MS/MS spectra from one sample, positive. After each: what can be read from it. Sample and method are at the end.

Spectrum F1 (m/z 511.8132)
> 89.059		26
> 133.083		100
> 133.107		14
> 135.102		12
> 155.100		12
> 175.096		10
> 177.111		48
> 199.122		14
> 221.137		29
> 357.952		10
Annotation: Not annotated. Observed at 242 s.

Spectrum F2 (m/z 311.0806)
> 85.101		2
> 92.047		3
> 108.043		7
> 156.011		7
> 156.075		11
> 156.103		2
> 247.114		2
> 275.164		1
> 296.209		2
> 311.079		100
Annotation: Main product ions: 156.075 C6H10N3O2+, 156.011 C6H6NO2S+, 108.043 C6H6NO+. Sulfadimethoxine, COc1cc(NS(=O)(=O)c2ccc(N)cc2)nc(OC)n1 or a close isomer (C12H14N4O4S, [M+H]+). (p = 0.94). Observed at 210 s.
Ranked candidates for C12H14N4O4S [M+H]+: Sulfadimethoxine, COc1cc(NS(=O)(=O)c2ccc(N)cc2)nc(OC)n1: 0.43; Sulfadoxine, COc1ncnc(NS(=O)(=O)c2ccc(N)cc2)c1OC: 0.07; sulphamoprine, COc1cc(OC)nc(NS(=O)(=O)c2ccc(N)cc2)n1: 0.05; none of these: 0.45

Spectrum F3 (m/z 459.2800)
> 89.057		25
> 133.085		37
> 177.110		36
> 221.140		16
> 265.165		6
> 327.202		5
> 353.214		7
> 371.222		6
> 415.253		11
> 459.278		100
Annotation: Peaks explained: 221.140 C10H21O5+, 177.110 C8H17O4+, 133.085 C6H13O3+. Best structure, with high confidence: decaethylene glycol, OCCOCCOCCOCCOCCOCCOCCOCCOCCOCCO (C20H42O11, [M+H]+). Class: Organooxygen compounds. (p = 0.91). Observed at 163 s.
Ranked candidates for C20H42O11 [M+H]+: decaethylene glycol, OCCOCCOCCOCCOCCOCCOCCOCCOCCOCCO: 0.91; none of these: 0.09

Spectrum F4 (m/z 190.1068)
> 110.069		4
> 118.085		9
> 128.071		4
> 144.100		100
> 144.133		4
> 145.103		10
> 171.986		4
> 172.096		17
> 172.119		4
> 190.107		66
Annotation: Ion formula C8H16NO4+; adduct and structure open. Class: Carboxylic acids and derivatives. (p = 1.00). Observed at 127 s.

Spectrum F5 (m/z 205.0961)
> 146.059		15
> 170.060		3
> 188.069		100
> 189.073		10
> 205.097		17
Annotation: Main product ions: 188.069 C11H10NO2+, 170.060 C11H8NO+, 146.059 C9H8NO+. [M+H]+ of Tryptophan (C11H12N2O2); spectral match. NC(Cc1c[nH]c2ccccc12)C(=O)O The isomer O=C(O)CNCc1c[nH]c2ccccc12 fits about as well. Class: Organoheterocyclic compounds > Indoles and derivatives. Observed at 81 s.

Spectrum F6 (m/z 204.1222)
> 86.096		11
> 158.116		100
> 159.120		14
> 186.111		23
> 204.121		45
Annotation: Peaks explained: 186.111 C9H16NO3+, 158.116 C8H16NO2+, 86.096 C5H12N+. Ion formula C9H18NO4+; adduct and structure open. Class: Carboxylic acids and derivatives. (p = 0.92). Observed at 158 s.

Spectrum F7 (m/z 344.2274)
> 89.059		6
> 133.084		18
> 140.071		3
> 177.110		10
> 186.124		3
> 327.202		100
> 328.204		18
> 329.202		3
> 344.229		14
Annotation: Peaks explained: 327.202 C14H31O8+, 177.110 C8H17O4+, 133.084 C6H13O3+. Best structure, with high confidence: heptaethylene glycol, OCCOCCOCCOCCOCCOCCOCCO (C14H30O8, [M+NH4]+). (p = 0.95). Observed at 136 s.
Ranked candidates for C14H30O8 [M+NH4]+: heptaethylene glycol, OCCOCCOCCOCCOCCOCCOCCO: 0.95; none of these: 0.05

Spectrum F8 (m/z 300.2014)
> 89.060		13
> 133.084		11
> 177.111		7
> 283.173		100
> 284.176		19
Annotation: Fragments: 283.173 C12H27O7+, 133.084 C6H13O3+, 89.060 C4H9O2+. Best structure, with high confidence: Hexaethylene glycol, OCCOCCOCCOCCOCCOCCO (C12H26O7, [M+NH4]+). Class: Organooxygen compounds. (p = 0.95). Observed at 129 s.
Ranked candidates for C12H26O7 [M+NH4]+: Hexaethylene glycol, OCCOCCOCCOCCOCCOCCO: 0.95; none of these: 0.05

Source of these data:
Sample origin: Homo sapiens
Mass spectrometer: maXis
Preparation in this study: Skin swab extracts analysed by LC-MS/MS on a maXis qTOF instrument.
Sample metadata: material: skin swab extract
Title: skin swabs
Repository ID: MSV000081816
